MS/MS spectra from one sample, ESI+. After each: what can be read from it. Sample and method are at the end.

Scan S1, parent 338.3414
strong (>30%): 81.0700 [C6H9+] 83.0857 [C6H11+] 95.0855 [C7H11+] 97.1012 [C7H13+] 303.3040 [C22H39+ loss of H2O + NH3] 321.3149 [C22H41O+ loss of NH3] 338.3415 [C22H44NO+ (precursor)]
medium (5-30%): 100.0757 [C5H10NO+] 109.1012 [C8H13+] 111.1168 [C8H15+] 114.0914 [C6H12NO+] 121.1012 [C9H13+] 135.1168 [C10H15+] 149.1326 [C11H17+]
Ion C22H44NO+, likely [M+H]+ of C22H43NO; structure open. Class: Fatty Acyls. Confidence 0.97. It comes off at 15.2 min.

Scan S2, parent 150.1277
strong (>30%): 91.0543 [C7H7+ loss of C3H9N] 150.1278 [C10H16N+ (precursor)]
medium (5-30%): 133.0759
weak (<5%): 109.0761 110.0600 110.0839
Ion formula C10H16N+; adduct and structure open. Class: Benzene and substituted derivatives. Confidence 1.00. It comes off at 15.2 min.

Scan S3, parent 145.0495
strong (>30%): 99.0441 [C5H7O2+ loss of CH2O2] 122.0192
medium (5-30%): 81.0336 [C5H5O+ loss of CH2O2 + H2O] 83.0129 [C4H3O2+ loss of C2H6O2] 84.9598 85.0285 [C4H5O2+ loss of C2H4O2] 97.0076 127.0390 [C6H7O3+ loss of H2O] 145.0495 [C6H9O4+ (precursor)]
weak (<5%): 85.9630 97.0284 121.9660
Ion formula C6H9O4+; adduct and structure open. Confidence 1.00. It comes off at 16.9 min.

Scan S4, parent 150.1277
strong (>30%): 91.0543 [C7H7+ loss of C3H9N] 150.1278 [C10H16N+ (precursor)]
medium (5-30%): 109.0760 110.0600 110.0839 133.0760
weak (<5%): 108.9043
Ion formula C10H16N+; adduct and structure open. Class: Benzene and substituted derivatives. Confidence 1.00. It comes off at 15.3 min.

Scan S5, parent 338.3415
strong (>30%): 81.0701 [C6H9+] 83.0857 [C6H11+] 95.0855 [C7H11+] 97.1012 [C7H13+] 121.1012 [C9H13+] 135.1168 [C10H15+] 303.3041 [C22H39+ loss of H2O + NH3] 321.3148 [C22H41O+ loss of NH3] 338.3416 [C22H44NO+ (precursor)]
medium (5-30%): 107.0855 [C8H11+] 109.1012 [C8H13+] 111.1168 [C8H15+] 114.0914 [C6H12NO+] 149.1326 [C11H17+]
Ion formula C22H44NO+; adduct and structure open. Class: Fatty Acyls. May be an in-source fragment. Confidence 1.00. It comes off at 15.0 min.

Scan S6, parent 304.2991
strong (>30%): 91.0542 [C7H7+] 304.2992 [C21H38N+ (precursor)]
medium (5-30%): 212.2375 [C14H30N+ loss of C7H8]
weak (<5%): 80.0498 [C5H6N+] 150.0150 262.2585
Ion formula C21H38N+; adduct and structure open. Class: Benzene and substituted derivatives. Confidence 1.00. It comes off at 14.9 min.

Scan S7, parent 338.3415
strong (>30%): 81.0700 [C6H9+] 83.0857 [C6H11+] 95.0855 [C7H11+] 97.1012 [C7H13+] 111.1169 [C8H15+] 135.1168 [C10H15+] 303.3041 [C22H39+ loss of H2O + NH3] 321.3150 [C22H41O+ loss of NH3] 338.3415 [C22H44NO+ (precursor)]
medium (5-30%): 109.1012 [C8H13+] 111.0805 [C7H11O+] 114.0914 [C6H12NO+] 121.1012 [C9H13+] 149.1326 [C11H17+]
Ion formula C22H44NO+; adduct and structure open. Class: Fatty Acyls. May be an in-source fragment. Confidence 1.00. It comes off at 15.1 min.

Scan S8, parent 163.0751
strong (>30%): 105.0335 [C7H5O+ loss of C3H6O] 139.9821
medium (5-30%): 80.9452 84.9597 116.9662 131.0491 [C9H7O+ loss of CH4O] 140.0297 163.0753 [C10H11O2+ (precursor)]
weak (<5%): 95.0490
Ion formula C10H11O2+; adduct and structure open. Confidence 1.00. It comes off at 15.6 min.
Candidates, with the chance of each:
Benzoylacetone, CC(=O)CC(=O)c1ccccc1 as [M+H]+ 30%
2-hydroxypropyl benzoate, CC(O)COC(=O)c1ccccc1 as [M+H-H2O]+ 4%
other 66%

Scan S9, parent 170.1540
strong (>30%): 128.1434 [C8H18N+ loss of C2H2O] 170.1540 [C10H20NO+ (precursor)]
medium (5-30%): 111.1169 [C8H15+ loss of C2H5NO]
Ion C10H20NO+, likely [M+H]+ of C10H19NO; structure open. Confidence 0.90. It comes off at 15.4 min.
Candidates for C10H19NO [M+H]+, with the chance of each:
N-oct-7-enylacetamide, C=CCCCCCCNC(C)=O 30%
other 70%

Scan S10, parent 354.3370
strong (>30%): 81.0701 [C6H9+] 83.0857 [C6H11+] 95.0856 [C7H11+] 97.1012 [C7H13+] 109.1012 [C8H13+] 111.1168 [C8H15+] 123.1169 [C9H15+] 319.2994 [C22H39O+ loss of H2O + NH3]
medium (5-30%): 121.1012 [C9H13+] 133.1012 135.1168 [C10H15+] 147.1167 175.1482 301.2888
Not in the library, but it fragments like a known compound (NCCCCCCCCCCCCCCCC(=O)C1CCCCC1) offset by +15.9949 = +O. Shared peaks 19, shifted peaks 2. Ion C22H44NO2+, neutral C22H43NO2. Treat the relationship as a lead only. It comes off at 14.9 min.

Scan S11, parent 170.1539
strong (>30%): 128.1435 [C8H18N+ loss of C2H2O] 170.1541 [C10H20NO+ (precursor)]
medium (5-30%): 111.1168 [C8H15+ loss of C2H5NO]
Ion C10H20NO+, likely [M+H]+ of C10H19NO; structure open. Confidence 0.90. It comes off at 15.3 min.

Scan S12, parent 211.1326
strong (>30%): 105.0335 [C7H5O+] 149.0595 [C9H9O2+ loss of C3H10O]
medium (5-30%): 84.9597 95.0854 [C7H11+] 99.0441 [C5H7O2+] 107.0855 [C8H11+] 109.1013 [C8H13+] 130.9662 147.1162 [C11H15+ loss of CH2O2 + H2O] 151.1106 167.0707 [C9H11O3+ loss of C3H8] 187.9169 200.9180 205.9278
Ion formula C12H19O3+; adduct and structure open. Confidence 0.99. It comes off at 16.6 min.

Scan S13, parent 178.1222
strong (>30%): 119.0493 [C8H7O+ loss of C3H9N] 178.1225 [C11H16NO+ (precursor)]
medium (5-30%): 91.0545 [C7H7+ loss of C4H9NO]
weak (<5%): 75.9082 137.0701 149.1201 161.1076
Ion formula C11H16NO+; adduct and structure open. Confidence 0.99. It comes off at 15.2 min.
Candidates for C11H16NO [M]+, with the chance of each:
(2-formylphenyl)methyl-trimethylazanium, C[N+](C)(C)Cc1ccccc1C=O 38%
(4-formylphenyl)methyl-trimethylazanium, C[N+](C)(C)Cc1ccc(C=O)cc1 25%
trimethyl-(2-oxo-1-phenylethyl)azanium, C[N+](C)(C)C(C=O)c1ccccc1 5%
trimethyl(phenacyl)azanium, C[N+](C)(C)CC(=O)c1ccccc1 5%
other 27%

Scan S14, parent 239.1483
strong (>30%): 89.0597 [C4H9O2+] 133.0861 [C6H13O3+]
medium (5-30%): 81.0700 [C6H9+] 84.9599 90.9768 95.0855 [C7H11+] 105.0334 [C7H5O+] 109.0651 [C7H9O+] 111.0805 [C7H11O+] 123.0804 [C8H11O+] 192.9116 210.9218 215.9198 216.0551
Ion C10H23O6+, likely [M+H]+ of C10H22O6; structure open. Class: Organooxygen compounds. Confidence 0.95. It comes off at 16.1 min.
Candidates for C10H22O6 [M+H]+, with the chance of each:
pentaethylene glycol, OCCOCCOCCOCCOCCO 30%
other 70%

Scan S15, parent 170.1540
strong (>30%): 128.1434 [C8H18N+ loss of C2H2O] 170.1540 [C10H20NO+ (precursor)]
medium (5-30%): 111.1170 [C8H15+ loss of C2H5NO]
Ion C10H20NO+, likely [M+H]+ of C10H19NO; structure open. Confidence 0.90. It comes off at 15.1 min.
Candidates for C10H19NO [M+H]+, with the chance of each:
1-(azonan-1-yl)ethanone, CC(=O)N1CCCCCCCC1 14%
other 86%

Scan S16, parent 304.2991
strong (>30%): 304.2992 [C21H38N+ (precursor)]
medium (5-30%): 91.0543 [C7H7+] 212.2373 [C14H30N+ loss of C7H8]
weak (<5%): 155.1222
Ion formula C21H38N+; adduct and structure open. Class: Benzene and substituted derivatives. Confidence 1.00. It comes off at 15.0 min.

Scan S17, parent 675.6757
strong (>30%): 83.0858 [C6H11+] 95.0856 [C7H11+] 338.3417 [C22H44NO+]
medium (5-30%): 81.0702 [C6H9+] 93.0699 [C7H9+] 97.0648 [C6H9O+] 97.1012 [C7H13+] 109.1012 [C8H13+] 111.1169 [C8H15+] 121.1013 [C9H13+] 135.1171 [C10H15+] 149.1328 [C11H17+] 303.3030 [C22H39+] 321.3152 [C22H41O+]
Ion formula C44H87N2O2+; adduct and structure open. Class: Fatty Acyls. Confidence 0.99. It comes off at 15.0 min.

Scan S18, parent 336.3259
strong (>30%): 81.0701 [C6H9+] 83.0857 [C6H11+] 95.0855 [C7H11+] 97.1011 [C7H13+] 109.1011 [C8H13+] 121.1013 [C9H13+] 123.1168 [C9H15+] 301.2887 [C22H37+ loss of H2O + NH3] 319.2989 [C22H39O+ loss of NH3] 336.3268 [C22H42NO+ (precursor)]
medium (5-30%): 93.0699 [C7H9+] 100.0754 [C5H10NO+] 135.1167 [C10H15+] 175.1484 [C13H19+]
Ion formula C22H42NO+; adduct and structure open. Confidence 0.99. It comes off at 14.9 min.

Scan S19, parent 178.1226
strong (>30%): 119.0492 [C8H7O+ loss of C3H9N] 178.1226 [C11H16NO+ (precursor)]
medium (5-30%): 91.0542 [C7H7+ loss of C4H9NO]
Ion formula C11H16NO+; adduct and structure open. Confidence 1.00. It comes off at 15.2 min.

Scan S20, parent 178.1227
strong (>30%): 119.0492 [C8H7O+ loss of C3H9N] 178.1227 [C11H16NO+ (precursor)]
medium (5-30%): 91.0543 [C7H7+ loss of C4H9NO]
Ion formula C11H16NO+; adduct and structure open. Confidence 1.00. It comes off at 15.3 min.

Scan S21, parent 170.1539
strong (>30%): 128.1434 [C8H18N+ loss of C2H2O] 170.1539 [C10H20NO+ (precursor)]
medium (5-30%): 111.1167 [C8H15+ loss of C2H5NO]
Ion C10H20NO+, likely [M+H]+ of C10H19NO; structure open. Confidence 0.90. It comes off at 15.0 min.

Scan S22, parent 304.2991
strong (>30%): 91.0542 [C7H7+] 304.2993 [C21H38N+ (precursor)]
medium (5-30%): 212.2373 [C14H30N+ loss of C7H8]
weak (<5%): 235.1875
Ion formula C21H38N+; adduct and structure open. Class: Benzene and substituted derivatives. Confidence 1.00. It comes off at 15.1 min.
